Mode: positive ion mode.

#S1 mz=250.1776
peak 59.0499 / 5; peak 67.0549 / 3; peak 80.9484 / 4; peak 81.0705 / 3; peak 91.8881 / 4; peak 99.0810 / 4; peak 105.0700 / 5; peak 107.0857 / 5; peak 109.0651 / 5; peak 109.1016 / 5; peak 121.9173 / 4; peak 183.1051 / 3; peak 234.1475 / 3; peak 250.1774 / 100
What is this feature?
Composition C13H25NNaO2+; not identified further. Another ion of the same compound would help confirm this. Observed at 4.0 min.
Annotated peaks: 59.0499: C3H7O+ (C10H18NNaO lost); 67.0549: C5H7+ (C8H18NNaO2 lost); 81.0705: C6H9+ (C7H16NNaO2 lost); 99.0810: C6H11O+ (C7H14NNaO lost); 105.0700: C8H9+ (C5H16NNaO2 lost); 107.0857: C8H11+ (C5H14NNaO2 lost); 109.0651: C7H9O+ (C6H16NNaO lost); 109.1016: C8H13+ (C5H12NNaO2 lost); 234.1475: C12H21NNaO2+ (CH4 lost); 250.1774: precursor

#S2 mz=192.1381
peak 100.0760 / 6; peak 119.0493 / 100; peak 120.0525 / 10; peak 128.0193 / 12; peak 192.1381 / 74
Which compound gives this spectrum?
Composition C12H18NO+; not identified further. Class: Benzene and substituted derivatives. Observed at 4.0 min.
Annotated peaks: 100.0760: C5H10NO+ (C7H8 lost); 119.0493: C8H7O+ (C4H11N lost); 192.1381: precursor

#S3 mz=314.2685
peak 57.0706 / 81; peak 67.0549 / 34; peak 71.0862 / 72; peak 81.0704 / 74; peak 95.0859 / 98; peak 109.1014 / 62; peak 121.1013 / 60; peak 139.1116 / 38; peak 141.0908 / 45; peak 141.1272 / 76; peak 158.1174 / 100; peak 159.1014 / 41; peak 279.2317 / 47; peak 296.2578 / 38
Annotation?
Composition C18H36NO3+; not identified further. Observed at 4.7 min.
Annotated peaks: 57.0706: C4H9+; 67.0549: C5H7+; 71.0862: C5H11+; 81.0704: C6H9+; 95.0859: C7H11+; 109.1014: C8H13+; 121.1013: C9H13+ (C9H23NO3 lost); 139.1116: C9H15O+ (C9H21NO2 lost); 141.0908: C8H13O2+ (C10H23NO lost); 141.1272: C9H17O+ (C9H19NO2 lost); 158.1174: C8H16NO2+ (C10H20O lost); 159.1014: C8H15O3+ (C10H21N lost); 279.2317: C18H31O2+ (H2O + NH3 lost)

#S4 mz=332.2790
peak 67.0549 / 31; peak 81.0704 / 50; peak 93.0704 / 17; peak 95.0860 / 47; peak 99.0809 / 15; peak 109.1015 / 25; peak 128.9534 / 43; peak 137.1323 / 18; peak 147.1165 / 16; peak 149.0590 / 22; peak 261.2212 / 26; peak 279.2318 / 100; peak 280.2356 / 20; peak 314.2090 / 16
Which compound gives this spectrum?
Likely formula C18H34O4 ([M+NH4]+, ion C18H38NO4+). Observed at 4.7 min.
Annotated peaks: 67.0549: C5H7+; 81.0704: C6H9+; 93.0704: C7H9+; 95.0860: C7H11+; 99.0809: C6H11O+; 109.1015: C8H13+; 137.1323: C10H17+ (C8H21NO4 lost); 147.1165: C11H15+ (C7H23NO4 lost); 261.2212: C18H29O+ (H9NO3 lost); 279.2318: C18H31O2+ (2 H2O + NH3 lost)

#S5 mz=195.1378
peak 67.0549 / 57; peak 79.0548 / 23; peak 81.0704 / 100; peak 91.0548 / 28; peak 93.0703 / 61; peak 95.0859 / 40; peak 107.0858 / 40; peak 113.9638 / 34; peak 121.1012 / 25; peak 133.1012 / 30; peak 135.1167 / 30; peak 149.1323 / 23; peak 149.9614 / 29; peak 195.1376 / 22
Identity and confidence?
Composition C12H19O2+; not identified further. Observed at 4.1 min.
Annotated peaks: 67.0549: C5H7+ (C7H12O2 lost); 79.0548: C6H7+ (C6H12O2 lost); 81.0704: C6H9+ (C6H10O2 lost); 91.0548: C7H7+ (C5H12O2 lost); 93.0703: C7H9+ (C5H10O2 lost); 95.0859: C7H11+ (C5H8O2 lost); 107.0858: C8H11+ (C4H8O2 lost); 121.1012: C9H13+ (C3H6O2 lost); 133.1012: C10H13+ (C2H6O2 lost); 135.1167: C10H15+ (C2H4O2 lost); 149.1323: C11H17+ (CH2O2 lost); 195.1376: precursor

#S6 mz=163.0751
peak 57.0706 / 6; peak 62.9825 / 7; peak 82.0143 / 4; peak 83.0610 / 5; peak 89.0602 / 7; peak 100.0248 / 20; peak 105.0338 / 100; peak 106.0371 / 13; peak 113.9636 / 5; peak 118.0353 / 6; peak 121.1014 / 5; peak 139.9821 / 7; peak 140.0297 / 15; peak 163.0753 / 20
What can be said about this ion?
Composition C10H11O2+; not identified further. Observed at 4.2 min.
Annotated peaks: 105.0338: C7H5O+ (C3H6O lost); 163.0753: precursor

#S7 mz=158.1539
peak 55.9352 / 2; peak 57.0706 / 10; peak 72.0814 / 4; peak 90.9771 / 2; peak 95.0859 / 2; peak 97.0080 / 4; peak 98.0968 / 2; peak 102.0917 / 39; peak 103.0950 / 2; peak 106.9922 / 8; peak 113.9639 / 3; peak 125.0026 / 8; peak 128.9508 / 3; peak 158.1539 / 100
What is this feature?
Composition C9H20NO+; not identified further. Observed at 4.1 min.
Annotated peaks: 57.0706: C4H9+ (C5H11NO lost); 72.0814: C4H10N+ (C5H10O lost); 95.0859: C7H11+ (C2H9NO lost); 98.0968: C6H12N+ (C3H8O lost); 102.0917: C5H12NO+ (C4H8 lost); 158.1539: precursor

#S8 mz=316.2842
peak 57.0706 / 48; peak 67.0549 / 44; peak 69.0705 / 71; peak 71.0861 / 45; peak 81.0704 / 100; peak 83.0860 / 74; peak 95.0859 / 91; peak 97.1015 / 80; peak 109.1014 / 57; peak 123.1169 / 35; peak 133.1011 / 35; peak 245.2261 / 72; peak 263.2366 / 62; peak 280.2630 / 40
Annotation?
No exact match. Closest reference: Neodihydroprotolichesterinic acid, CC1C(=O)OC(CCCCCCCCCC(C)(C)C)C1C(=O)O ([M+NH4]+ 344.2795), shifted by -27.9949 (-CO). So [M+NH4]+ of C18H34O3. Treat the relationship as a lead only. Observed at 4.6 min.
Annotated peaks: 57.0706: C4H9+; 67.0549: C5H7+; 69.0705: C5H9+; 71.0861: C5H11+; 81.0704: C6H9+; 83.0860: C6H11+; 95.0859: C7H11+; 97.1015: C7H13+; 109.1014: C8H13+; 123.1169: C9H15+ (C9H23NO3 lost); 133.1011: C10H13+ (C8H25NO3 lost); 245.2261: C18H29+ (H9NO3 lost); 263.2366: C18H31O+ (2 H2O + NH3 lost)

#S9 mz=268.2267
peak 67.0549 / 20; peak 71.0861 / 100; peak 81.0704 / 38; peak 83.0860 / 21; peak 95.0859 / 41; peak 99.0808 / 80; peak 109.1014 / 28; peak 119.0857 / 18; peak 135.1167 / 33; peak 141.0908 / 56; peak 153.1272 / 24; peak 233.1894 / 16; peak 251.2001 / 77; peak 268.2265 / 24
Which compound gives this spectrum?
Composition C16H30NO2+; not identified further. Observed at 4.7 min.
Annotated peaks: 67.0549: C5H7+; 71.0861: C5H11+ (C11H19NO2 lost); 81.0704: C6H9+ (C10H21NO2 lost); 83.0860: C6H11+ (C10H19NO2 lost); 95.0859: C7H11+ (C9H19NO2 lost); 99.0808: C6H11O+ (C10H19NO lost); 109.1014: C8H13+ (C8H17NO2 lost); 119.0857: C9H11+ (C7H19NO2 lost); 135.1167: C10H15+ (C6H15NO2 lost); 141.0908: C8H13O2+ (C8H17N lost); 153.1272: C10H17O+ (C6H13NO lost); 233.1894: C16H25O+ (H2O + NH3 lost); 251.2001: C16H27O2+ (NH3 lost); 268.2265: precursor

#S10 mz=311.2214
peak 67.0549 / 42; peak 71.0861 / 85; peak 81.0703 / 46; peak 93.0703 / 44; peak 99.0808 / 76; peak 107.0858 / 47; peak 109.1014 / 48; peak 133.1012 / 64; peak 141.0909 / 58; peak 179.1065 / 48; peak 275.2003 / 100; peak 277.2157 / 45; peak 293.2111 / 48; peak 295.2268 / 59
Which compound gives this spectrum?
Composition C18H31O4+; not identified further. Observed at 4.2 min.
Annotated peaks: 67.0549: C5H7+; 71.0861: C5H11+; 81.0703: C6H9+; 93.0703: C7H9+; 99.0808: C6H11O+; 107.0858: C8H11+; 109.1014: C8H13+; 133.1012: C10H13+ (C8H18O4 lost); 141.0909: C8H13O2+ (C10H18O2 lost); 179.1065: C11H15O2+ (C7H16O2 lost); 275.2003: C18H27O2+ (2 H2O lost); 293.2111: C18H29O3+ (H2O lost)

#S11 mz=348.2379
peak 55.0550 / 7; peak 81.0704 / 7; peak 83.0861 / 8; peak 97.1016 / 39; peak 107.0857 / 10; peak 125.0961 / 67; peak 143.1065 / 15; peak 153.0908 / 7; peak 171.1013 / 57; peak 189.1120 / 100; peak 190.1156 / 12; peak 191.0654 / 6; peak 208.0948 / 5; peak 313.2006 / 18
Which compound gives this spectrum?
Likely formula C17H30O6 ([M+NH4]+, ion C17H34NO6+). Class: Fatty Acyls. Observed at 4.4 min.
Annotated peaks: 55.0550: C4H7+; 81.0704: C6H9+; 83.0861: C6H11+; 97.1016: C7H13+; 107.0857: C8H11+; 125.0961: C8H13O+; 143.1065: C8H15O2+; 153.0908: C9H13O2+ (C8H21NO4 lost); 171.1013: C9H15O3+ (C8H19NO3 lost); 189.1120: C9H17O4+ (C8H17NO2 lost); 313.2006: C17H29O5+ (H2O + NH3 lost)

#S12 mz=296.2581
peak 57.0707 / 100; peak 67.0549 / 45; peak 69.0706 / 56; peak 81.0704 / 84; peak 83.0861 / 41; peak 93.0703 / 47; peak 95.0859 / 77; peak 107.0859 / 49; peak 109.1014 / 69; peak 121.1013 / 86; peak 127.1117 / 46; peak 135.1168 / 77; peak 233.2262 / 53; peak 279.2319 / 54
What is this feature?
Composition C18H34NO2+; not identified further. Observed at 4.1 min.
Annotated peaks: 57.0707: C4H9+; 67.0549: C5H7+; 69.0706: C5H9+; 81.0704: C6H9+; 83.0861: C6H11+; 93.0703: C7H9+; 95.0859: C7H11+; 107.0859: C8H11+ (C10H23NO2 lost); 109.1014: C8H13+ (C10H21NO2 lost); 121.1013: C9H13+ (C9H21NO2 lost); 127.1117: C8H15O+ (C10H19NO lost); 135.1168: C10H15+ (C8H19NO2 lost); 233.2262: C17H29+ (CH5NO2 lost); 279.2319: C18H31O2+ (NH3 lost)

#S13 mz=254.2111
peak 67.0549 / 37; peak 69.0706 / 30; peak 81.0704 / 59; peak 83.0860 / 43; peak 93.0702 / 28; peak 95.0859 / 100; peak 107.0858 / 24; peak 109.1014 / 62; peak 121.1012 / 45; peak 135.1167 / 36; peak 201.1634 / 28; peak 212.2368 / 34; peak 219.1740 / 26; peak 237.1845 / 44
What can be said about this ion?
Likely formula C15H24O2 ([M+NH4]+, ion C15H28NO2+). Observed at 4.5 min.
Annotated peaks: 67.0549: C5H7+ (C10H21NO2 lost); 69.0706: C5H9+ (C10H19NO2 lost); 81.0704: C6H9+ (C9H19NO2 lost); 83.0860: C6H11+ (C9H17NO2 lost); 93.0702: C7H9+ (C8H19NO2 lost); 95.0859: C7H11+ (C8H17NO2 lost); 107.0858: C8H11+ (C7H17NO2 lost); 109.1014: C8H13+ (C7H15NO2 lost); 121.1012: C9H13+ (C6H15NO2 lost); 135.1167: C10H15+ (C5H13NO2 lost); 201.1634: C15H21+ (2 H2O + NH3 lost); 219.1740: C15H23O+ (H2O + NH3 lost); 237.1845: C15H25O2+ (NH3 lost)

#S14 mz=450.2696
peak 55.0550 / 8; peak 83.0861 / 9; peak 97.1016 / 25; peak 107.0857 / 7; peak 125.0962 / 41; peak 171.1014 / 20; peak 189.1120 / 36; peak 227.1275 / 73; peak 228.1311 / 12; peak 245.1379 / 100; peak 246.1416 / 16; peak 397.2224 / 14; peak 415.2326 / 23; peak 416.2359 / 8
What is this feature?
Tentative composition C21H40NO9+. Observed at 4.0 min.
Annotated peaks: 55.0550: C4H7+; 83.0861: C6H11+; 97.1016: C7H13+; 107.0857: C8H11+; 125.0962: C8H13O+; 171.1014: C9H15O3+; 189.1120: C9H17O4+; 227.1275: C12H19O4+; 245.1379: C12H21O5+; 397.2224: C21H33O7+ (2 H2O + NH3 lost); 415.2326: C21H35O8+ (H2O + NH3 lost)

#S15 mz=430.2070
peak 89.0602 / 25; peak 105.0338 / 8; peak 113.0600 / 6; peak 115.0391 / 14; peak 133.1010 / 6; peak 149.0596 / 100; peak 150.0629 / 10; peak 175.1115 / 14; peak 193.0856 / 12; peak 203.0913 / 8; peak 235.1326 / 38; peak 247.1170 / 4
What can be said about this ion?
Likely formula C20H28O9 ([M+NH4]+, ion C20H32NO9+). Observed at 4.0 min.
Annotated peaks: 89.0602: C4H9O2+; 105.0338: C7H5O+; 113.0600: C6H9O2+; 115.0391: C5H7O3+; 133.1010: C10H13+; 149.0596: C9H9O2+; 175.1115: C12H15O+; 193.0856: C11H13O3+; 203.0913: C9H15O5+; 235.1326: C14H19O3+ (C6H13NO6 lost)
Candidates for C20H28O9 [M+NH4]+, with the chance of each: O=C(CCCC(=O)OCCOCCOC(=O)c1ccccc1)OCCOCCO (in silico), p=0.12; something else, p=0.88

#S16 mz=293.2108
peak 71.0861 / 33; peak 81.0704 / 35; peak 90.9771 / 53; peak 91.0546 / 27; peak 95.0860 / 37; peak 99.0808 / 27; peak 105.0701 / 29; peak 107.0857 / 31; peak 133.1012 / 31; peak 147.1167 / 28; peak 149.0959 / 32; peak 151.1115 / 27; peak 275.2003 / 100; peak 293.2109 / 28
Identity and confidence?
Composition C18H29O3+; not identified further. Co-elutes with S10, which gives this ion as a fragment: possibly formed in the source. Observed at 4.2 min.
Annotated peaks: 71.0861: C5H11+; 81.0704: C6H9+; 91.0546: C7H7+; 95.0860: C7H11+ (C11H18O3 lost); 99.0808: C6H11O+ (C12H18O2 lost); 105.0701: C8H9+ (C10H20O3 lost); 107.0857: C8H11+ (C10H18O3 lost); 133.1012: C10H13+ (C8H16O3 lost); 147.1167: C11H15+ (C7H14O3 lost); 149.0959: C10H13O+ (C8H16O2 lost); 151.1115: C10H15O+ (C8H14O2 lost); 275.2003: C18H27O2+ (H2O lost); 293.2109: precursor

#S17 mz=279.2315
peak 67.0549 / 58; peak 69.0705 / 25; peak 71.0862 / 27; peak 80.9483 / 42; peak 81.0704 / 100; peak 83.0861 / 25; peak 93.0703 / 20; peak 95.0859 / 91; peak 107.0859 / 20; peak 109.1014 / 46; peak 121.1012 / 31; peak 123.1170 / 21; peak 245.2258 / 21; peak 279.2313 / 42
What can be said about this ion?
Composition C18H31O2+; not identified further. Class: Fatty Acyls. Observed at 4.7 min.
Annotated peaks: 67.0549: C5H7+; 69.0705: C5H9+; 71.0862: C5H11+; 81.0704: C6H9+ (C12H22O2 lost); 83.0861: C6H11+ (C12H20O2 lost); 93.0703: C7H9+ (C11H22O2 lost); 95.0859: C7H11+ (C11H20O2 lost); 107.0859: C8H11+ (C10H20O2 lost); 109.1014: C8H13+ (C10H18O2 lost); 121.1012: C9H13+ (C9H18O2 lost); 123.1170: C9H15+ (C9H16O2 lost); 279.2313: precursor

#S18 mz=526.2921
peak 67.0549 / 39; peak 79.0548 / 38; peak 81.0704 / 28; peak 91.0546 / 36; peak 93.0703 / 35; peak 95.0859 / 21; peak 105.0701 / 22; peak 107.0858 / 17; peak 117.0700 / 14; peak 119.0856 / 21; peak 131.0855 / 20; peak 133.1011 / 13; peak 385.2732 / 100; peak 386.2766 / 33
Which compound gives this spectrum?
LPE 22:6, C27H44NO7P, [M+H]+; lysophosphatidylethanolamine by its class-specific fragments. Observed at 5.0 min.
Annotated peaks: 67.0549: C5H7+; 79.0548: C6H7+; 81.0704: C6H9+; 91.0546: C7H7+; 93.0703: C7H9+; 95.0859: C7H11+; 105.0701: C8H9+; 107.0858: C8H11+; 117.0700: C9H9+; 119.0856: C9H11+; 131.0855: C10H11+; 133.1011: C10H13+; 385.2732: C25H37O3+ (C2H8NO4P lost)

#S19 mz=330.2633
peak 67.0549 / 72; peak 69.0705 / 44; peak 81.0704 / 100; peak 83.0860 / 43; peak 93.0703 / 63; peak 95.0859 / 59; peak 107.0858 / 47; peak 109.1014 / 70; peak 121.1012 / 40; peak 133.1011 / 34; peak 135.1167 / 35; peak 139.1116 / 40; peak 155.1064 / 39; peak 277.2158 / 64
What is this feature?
Likely formula C18H32O4 ([M+NH4]+, ion C18H36NO4+). Observed at 4.8 min.
Annotated peaks: 67.0549: C5H7+; 69.0705: C5H9+; 81.0704: C6H9+; 83.0860: C6H11+; 93.0703: C7H9+; 95.0859: C7H11+; 107.0858: C8H11+; 109.1014: C8H13+; 121.1012: C9H13+; 133.1011: C10H13+ (C8H23NO4 lost); 135.1167: C10H15+ (C8H21NO4 lost); 139.1116: C9H15O+ (C9H21NO3 lost); 155.1064: C9H15O2+ (C9H21NO2 lost); 277.2158: C18H29O2+ (2 H2O + NH3 lost)

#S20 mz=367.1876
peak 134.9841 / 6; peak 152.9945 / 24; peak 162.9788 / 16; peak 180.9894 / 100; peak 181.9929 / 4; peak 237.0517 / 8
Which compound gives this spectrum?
Likely formula C16H31O7P ([M+H]+, ion C16H32O7P+). Class: Organic phosphonic acids and derivatives. Observed at 4.8 min.
Annotated peaks: 134.9841: C3H4O4P+; 152.9945: C3H6O5P+; 162.9788: C4H4O5P+; 180.9894: C4H6O6P+ (C12H26O lost); 237.0517: C8H14O6P+ (C8H18O lost)
Candidates for C16H31O7P [M+H]+, with the chance of each: CCCCOC(=O)CC(C(=O)O)P(=O)(OCCCC)OCCCC (in silico), p=0.07; CCCCOC(=O)CC(C(=O)OCCCC)P(=O)(OCC)OCC (in silico), p=0.05; something else, p=0.88

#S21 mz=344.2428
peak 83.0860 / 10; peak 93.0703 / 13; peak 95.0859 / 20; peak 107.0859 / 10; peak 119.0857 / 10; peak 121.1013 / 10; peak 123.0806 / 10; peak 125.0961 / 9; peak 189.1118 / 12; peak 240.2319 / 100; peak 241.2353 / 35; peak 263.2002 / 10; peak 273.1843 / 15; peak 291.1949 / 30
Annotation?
Composition C18H34NO5+; not identified further. Observed at 4.2 min.
Annotated peaks: 83.0860: C6H11+; 93.0703: C7H9+; 95.0859: C7H11+; 107.0859: C8H11+; 119.0857: C9H11+; 121.1013: C9H13+; 123.0806: C8H11O+; 125.0961: C8H13O+; 189.1118: C9H17O4+ (C9H17NO lost); 240.2319: C15H30NO+ (C3H4O4 lost); 263.2002: C17H27O2+ (CH7NO3 lost)

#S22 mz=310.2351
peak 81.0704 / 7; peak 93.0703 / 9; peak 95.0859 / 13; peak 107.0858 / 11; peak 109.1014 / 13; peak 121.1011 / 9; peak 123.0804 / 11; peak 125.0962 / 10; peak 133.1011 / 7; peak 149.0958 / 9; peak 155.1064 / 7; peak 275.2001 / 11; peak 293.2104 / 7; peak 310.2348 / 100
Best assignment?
Composition C16H33NNaO3+; not identified further. Another ion of the same compound would help confirm this. Observed at 4.0 min.
Annotated peaks: 81.0704: C6H9+; 93.0703: C7H9+; 95.0859: C7H11+; 107.0858: C8H11+; 109.1014: C8H13+; 121.1011: C9H13+ (C7H20NNaO3 lost); 123.0804: C8H11O+ (C8H22NNaO2 lost); 125.0962: C8H13O+ (C8H20NNaO2 lost); 133.1011: C10H13+ (C6H20NNaO3 lost); 149.0958: C10H13O+ (C6H20NNaO2 lost); 155.1064: C9H15O2+ (C7H18NNaO lost); 310.2348: precursor

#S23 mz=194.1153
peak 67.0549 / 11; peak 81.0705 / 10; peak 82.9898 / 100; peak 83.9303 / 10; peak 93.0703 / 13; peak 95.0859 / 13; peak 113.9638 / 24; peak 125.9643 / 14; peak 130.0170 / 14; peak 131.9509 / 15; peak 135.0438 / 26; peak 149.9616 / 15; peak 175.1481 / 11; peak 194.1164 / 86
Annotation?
Composition C9H17NNaO2+; not identified further. Another ion of the same compound would help confirm this. Observed at 4.2 min.
Annotated peaks: 67.0549: C5H7+ (C4H10NNaO2 lost); 81.0705: C6H9+ (C3H8NNaO2 lost); 93.0703: C7H9+ (C2H8NNaO2 lost); 95.0859: C7H11+ (C2H6NNaO2 lost); 194.1164: precursor

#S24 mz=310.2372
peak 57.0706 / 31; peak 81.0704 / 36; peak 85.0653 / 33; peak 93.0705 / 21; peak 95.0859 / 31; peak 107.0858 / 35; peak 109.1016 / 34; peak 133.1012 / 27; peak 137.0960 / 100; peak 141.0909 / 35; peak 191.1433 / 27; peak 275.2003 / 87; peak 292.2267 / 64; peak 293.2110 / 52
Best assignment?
Composition C18H32NO3+; not identified further. Observed at 4.4 min.
Annotated peaks: 57.0706: C4H9+; 81.0704: C6H9+; 85.0653: C5H9O+; 93.0705: C7H9+; 95.0859: C7H11+; 107.0858: C8H11+; 109.1016: C8H13+; 133.1012: C10H13+ (C8H19NO3 lost); 137.0960: C9H13O+ (C9H19NO2 lost); 141.0909: C8H13O2+ (C10H19NO lost); 191.1433: C13H19O+ (C5H13NO2 lost); 275.2003: C18H27O2+ (H2O + NH3 lost); 292.2267: C18H30NO2+ (H2O lost); 293.2110: C18H29O3+ (NH3 lost)

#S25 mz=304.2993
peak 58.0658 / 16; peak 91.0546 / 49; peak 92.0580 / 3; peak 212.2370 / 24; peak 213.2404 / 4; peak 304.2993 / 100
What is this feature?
Benzododecinium, CCCCCCCCCCCC[N+](C)(C)Cc1ccccc1 or a close isomer (C21H38N, [M]+). Class: Benzene and substituted derivatives. Observed at 5.1 min.
Annotated peaks: 58.0658: C3H8N+; 91.0546: C7H7+; 212.2370: C14H30N+ (C7H8 lost); 304.2993: precursor
Candidates for C21H38N [M]+, with the chance of each: Benzododecinium, CCCCCCCCCCCC[N+](C)(C)Cc1ccccc1, p=0.97; something else, p=0.03

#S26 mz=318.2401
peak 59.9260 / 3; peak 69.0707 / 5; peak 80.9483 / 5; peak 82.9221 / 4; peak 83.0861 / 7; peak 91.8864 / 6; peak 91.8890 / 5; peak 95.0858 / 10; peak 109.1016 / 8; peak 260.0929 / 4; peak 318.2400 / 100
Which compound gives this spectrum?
Composition C18H33NNaO2+; not identified further. Another ion of the same compound would help confirm this. Observed at 4.9 min.
Annotated peaks: 69.0707: C5H9+; 83.0861: C6H11+; 95.0858: C7H11+; 109.1016: C8H13+; 318.2400: precursor

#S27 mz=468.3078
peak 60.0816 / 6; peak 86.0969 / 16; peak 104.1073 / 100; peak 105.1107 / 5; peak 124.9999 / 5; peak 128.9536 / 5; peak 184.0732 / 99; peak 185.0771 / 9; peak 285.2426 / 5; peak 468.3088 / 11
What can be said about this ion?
Lipid: LPC 14:0 (C22H46NO7P, [M+H]+). Observed at 4.8 min.
Annotated peaks: 60.0816: C3H10N+; 86.0969: C5H12N+; 104.1073: C5H14NO+; 124.9999: C2H6O4P+; 184.0732: C5H15NO4P+; 285.2426: C17H33O3+ (C5H14NO4P lost); 468.3088: precursor

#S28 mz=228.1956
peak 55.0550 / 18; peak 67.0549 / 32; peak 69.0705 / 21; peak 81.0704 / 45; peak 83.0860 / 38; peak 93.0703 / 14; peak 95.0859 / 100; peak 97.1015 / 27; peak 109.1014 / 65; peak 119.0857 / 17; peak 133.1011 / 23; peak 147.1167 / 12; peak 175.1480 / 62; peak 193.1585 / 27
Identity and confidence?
Composition C13H26NO2+; not identified further. Class: Fatty Acyls. Observed at 4.2 min.
Annotated peaks: 55.0550: C4H7+ (C9H19NO2 lost); 67.0549: C5H7+ (C8H19NO2 lost); 69.0705: C5H9+ (C8H17NO2 lost); 81.0704: C6H9+ (C7H17NO2 lost); 83.0860: C6H11+ (C7H15NO2 lost); 93.0703: C7H9+ (C6H17NO2 lost); 95.0859: C7H11+ (C6H15NO2 lost); 97.1015: C7H13+ (C6H13NO2 lost); 109.1014: C8H13+ (C5H13NO2 lost); 119.0857: C9H11+ (C4H15NO2 lost); 133.1011: C10H13+ (C3H13NO2 lost); 147.1167: C11H15+ (C2H11NO2 lost); 175.1480: C13H19+ (2 H2O + NH3 lost); 193.1585: C13H21O+ (H2O + NH3 lost)

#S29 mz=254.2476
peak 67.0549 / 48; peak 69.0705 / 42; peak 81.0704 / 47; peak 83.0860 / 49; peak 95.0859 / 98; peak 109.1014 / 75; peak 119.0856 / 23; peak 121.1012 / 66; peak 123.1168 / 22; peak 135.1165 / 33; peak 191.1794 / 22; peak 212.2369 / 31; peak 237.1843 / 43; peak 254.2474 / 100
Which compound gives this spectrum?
Composition C16H32NO+; not identified further. Observed at 4.5 min.
Annotated peaks: 67.0549: C5H7+ (C11H25NO lost); 69.0705: C5H9+ (C11H23NO lost); 81.0704: C6H9+ (C10H23NO lost); 83.0860: C6H11+ (C10H21NO lost); 95.0859: C7H11+ (C9H21NO lost); 109.1014: C8H13+ (C8H19NO lost); 119.0856: C9H11+ (C7H21NO lost); 121.1012: C9H13+ (C7H19NO lost); 123.1168: C9H15+ (C7H17NO lost); 135.1165: C10H15+ (C6H17NO lost); 191.1794: C14H23+ (C2H9NO lost); 212.2369: C14H30N+ (C2H2O lost); 254.2474: precursor

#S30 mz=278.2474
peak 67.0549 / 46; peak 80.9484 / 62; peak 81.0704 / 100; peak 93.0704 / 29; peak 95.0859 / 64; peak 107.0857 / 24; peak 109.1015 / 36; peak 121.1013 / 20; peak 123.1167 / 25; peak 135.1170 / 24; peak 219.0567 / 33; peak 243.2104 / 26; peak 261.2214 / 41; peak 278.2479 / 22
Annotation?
Composition C18H32NO+; not identified further. Observed at 4.9 min.
Annotated peaks: 67.0549: C5H7+; 81.0704: C6H9+ (C12H23NO lost); 93.0704: C7H9+ (C11H23NO lost); 95.0859: C7H11+ (C11H21NO lost); 107.0857: C8H11+ (C10H21NO lost); 109.1015: C8H13+ (C10H19NO lost); 121.1013: C9H13+ (C9H19NO lost); 123.1167: C9H15+ (C9H17NO lost); 135.1170: C10H15+ (C8H17NO lost); 243.2104: C18H27+ (H2O + NH3 lost); 261.2214: C18H29O+ (NH3 lost); 278.2479: precursor

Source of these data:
Organism: Homo sapiens
Mass spectrometer: Q Exactive
Study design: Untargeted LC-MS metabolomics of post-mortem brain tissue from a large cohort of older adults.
Material: brain tissue
Data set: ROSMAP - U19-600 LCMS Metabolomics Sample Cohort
Keywords: brain
MassIVE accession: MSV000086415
